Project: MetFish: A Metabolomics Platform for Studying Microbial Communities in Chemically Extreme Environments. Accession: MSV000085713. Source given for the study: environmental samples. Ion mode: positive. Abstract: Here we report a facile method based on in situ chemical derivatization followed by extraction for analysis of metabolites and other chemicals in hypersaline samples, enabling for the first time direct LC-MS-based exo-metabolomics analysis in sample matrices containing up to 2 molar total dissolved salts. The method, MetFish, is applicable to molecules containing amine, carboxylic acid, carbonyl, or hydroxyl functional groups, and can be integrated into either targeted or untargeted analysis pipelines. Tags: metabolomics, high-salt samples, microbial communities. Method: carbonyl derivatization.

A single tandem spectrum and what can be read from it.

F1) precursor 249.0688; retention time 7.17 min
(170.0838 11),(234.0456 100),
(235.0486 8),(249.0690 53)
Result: Ion C12H13N2O2S+, likely [M+H]+ of C12H12N2O2S; structure open.
